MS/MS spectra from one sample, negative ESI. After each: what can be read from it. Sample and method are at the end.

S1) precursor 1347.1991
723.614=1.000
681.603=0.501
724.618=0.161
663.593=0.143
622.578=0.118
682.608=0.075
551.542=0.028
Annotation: No annotation. RT 17.2 min. Collision energy 30.

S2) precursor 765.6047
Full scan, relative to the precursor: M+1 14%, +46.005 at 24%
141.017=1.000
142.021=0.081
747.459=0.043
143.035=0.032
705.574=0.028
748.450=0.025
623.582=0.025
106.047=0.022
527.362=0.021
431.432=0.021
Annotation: No confident match or formula. RT 17.2 min. Collision energy 30.

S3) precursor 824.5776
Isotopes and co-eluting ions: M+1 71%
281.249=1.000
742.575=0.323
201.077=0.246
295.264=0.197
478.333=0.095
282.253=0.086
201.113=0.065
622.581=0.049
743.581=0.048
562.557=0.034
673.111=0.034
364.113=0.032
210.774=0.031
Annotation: Not annotated. RT 17.2 min. Collision energy 30.

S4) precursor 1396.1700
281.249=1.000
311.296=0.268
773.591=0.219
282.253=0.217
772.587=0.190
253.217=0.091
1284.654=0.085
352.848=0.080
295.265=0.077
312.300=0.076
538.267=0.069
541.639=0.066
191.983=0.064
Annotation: Unknown. RT 17.2 min. Collision energy 30.

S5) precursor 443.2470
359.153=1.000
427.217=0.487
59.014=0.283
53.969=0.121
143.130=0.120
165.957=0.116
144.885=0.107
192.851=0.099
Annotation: Unassigned. RT 17.2 min. Collision energy 30.

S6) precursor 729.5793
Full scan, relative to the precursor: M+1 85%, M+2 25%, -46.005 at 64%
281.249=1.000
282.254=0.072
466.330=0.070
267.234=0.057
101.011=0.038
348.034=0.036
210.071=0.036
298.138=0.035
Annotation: No confident match or formula. RT 17.2 min. Collision energy 30.

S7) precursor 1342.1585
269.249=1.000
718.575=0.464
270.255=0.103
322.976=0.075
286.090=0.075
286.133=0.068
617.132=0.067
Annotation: No annotation. RT 17.2 min. Collision energy 30.

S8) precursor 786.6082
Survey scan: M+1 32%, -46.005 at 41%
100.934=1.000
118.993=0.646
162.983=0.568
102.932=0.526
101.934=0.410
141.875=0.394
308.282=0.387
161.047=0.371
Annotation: Not annotated. RT 17.2 min. Collision energy 30.

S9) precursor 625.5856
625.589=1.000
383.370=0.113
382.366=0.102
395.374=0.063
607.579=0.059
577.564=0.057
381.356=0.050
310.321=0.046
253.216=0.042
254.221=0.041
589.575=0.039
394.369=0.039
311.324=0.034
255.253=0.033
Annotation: Unassigned. RT 17.2 min. Collision energy 30.

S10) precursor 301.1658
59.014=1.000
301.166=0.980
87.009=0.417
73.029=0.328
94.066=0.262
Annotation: Composition C15H25O6-; not identified further. Confidence 0.94. RT 17.2 min. Collision energy 30.
Fragment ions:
  301.166 C15H25O6- precursor
  87.009 C3H3O3-
  73.029 C3H5O2-
  59.014 C2H3O2-

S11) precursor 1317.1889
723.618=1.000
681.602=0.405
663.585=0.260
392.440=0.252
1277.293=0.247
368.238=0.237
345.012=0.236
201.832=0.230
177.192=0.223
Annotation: Not annotated. RT 17.3 min. Collision energy 30.

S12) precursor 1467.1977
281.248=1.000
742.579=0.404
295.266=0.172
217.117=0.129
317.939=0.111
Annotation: Not annotated. RT 17.3 min. Collision energy 30.

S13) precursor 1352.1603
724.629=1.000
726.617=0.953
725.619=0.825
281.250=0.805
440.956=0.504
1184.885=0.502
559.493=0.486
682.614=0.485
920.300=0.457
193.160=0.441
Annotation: No confident match or formula. RT 17.3 min. Collision energy 30.

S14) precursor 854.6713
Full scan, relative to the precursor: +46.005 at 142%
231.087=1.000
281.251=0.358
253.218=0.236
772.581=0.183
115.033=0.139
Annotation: Unassigned. RT 17.3 min. Collision energy 30.

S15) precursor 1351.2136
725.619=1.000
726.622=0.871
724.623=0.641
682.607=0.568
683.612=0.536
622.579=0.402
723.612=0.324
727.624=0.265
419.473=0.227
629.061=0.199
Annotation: Unknown. RT 17.3 min. Collision energy 30.

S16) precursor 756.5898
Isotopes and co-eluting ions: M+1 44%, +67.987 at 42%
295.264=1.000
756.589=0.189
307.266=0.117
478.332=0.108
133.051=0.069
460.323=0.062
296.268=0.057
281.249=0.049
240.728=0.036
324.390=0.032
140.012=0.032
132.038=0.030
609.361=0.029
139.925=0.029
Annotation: Ion C43H83NO7P-, likely [M-H]- of C43H84NO7P; structure open. Class: Glycerophospholipids. Confidence 0.96. RT 17.3 min. Collision energy 30.
Fragment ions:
  756.589 C43H83NO7P- precursor
  295.264 C19H35O2-
  281.249 C18H33O2-
  133.051 C5H9O4-

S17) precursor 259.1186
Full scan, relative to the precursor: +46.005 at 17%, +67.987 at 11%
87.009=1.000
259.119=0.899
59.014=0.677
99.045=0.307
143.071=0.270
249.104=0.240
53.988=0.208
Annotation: Composition C12H19O6-; not identified further. Confidence 1.00. RT 17.3 min. Collision energy 30.
Fragment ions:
  259.119 C12H19O6- precursor
  143.071 C7H11O3-
  99.045 C5H7O2-
  87.009 C3H3O3-
  59.014 C2H3O2-

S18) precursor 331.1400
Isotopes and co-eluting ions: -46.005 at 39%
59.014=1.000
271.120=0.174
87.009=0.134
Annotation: Composition C15H23O8-; not identified further. Confidence 0.99. RT 17.3 min. Collision energy 30.
Fragment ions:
  271.120 C13H19O6- loss of C2H4O2
  87.009 C3H3O3-
  59.014 C2H3O2-

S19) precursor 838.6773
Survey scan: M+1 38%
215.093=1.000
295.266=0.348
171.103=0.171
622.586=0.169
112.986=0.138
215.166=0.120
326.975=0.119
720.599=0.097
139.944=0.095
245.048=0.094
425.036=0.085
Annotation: Unassigned. RT 17.3 min. Collision energy 30.

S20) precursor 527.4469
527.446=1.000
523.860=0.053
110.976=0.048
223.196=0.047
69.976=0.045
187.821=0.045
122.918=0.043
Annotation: Not annotated. RT 17.3 min. Collision energy 30.

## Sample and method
Source: Caenorhabditis elegans
Acquired on: Thermo Orbitrap ID-X Tribrid
Preparation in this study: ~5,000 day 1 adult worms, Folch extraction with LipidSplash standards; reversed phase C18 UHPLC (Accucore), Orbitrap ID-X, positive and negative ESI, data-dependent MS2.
Method: negative mode lipidomics, C18
Genotype: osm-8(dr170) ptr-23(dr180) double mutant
Medium: NGM plates with OP50, 51 mM NaCl
Time: day 1 adult
Material: whole worms (day 1 adults)
Dataset: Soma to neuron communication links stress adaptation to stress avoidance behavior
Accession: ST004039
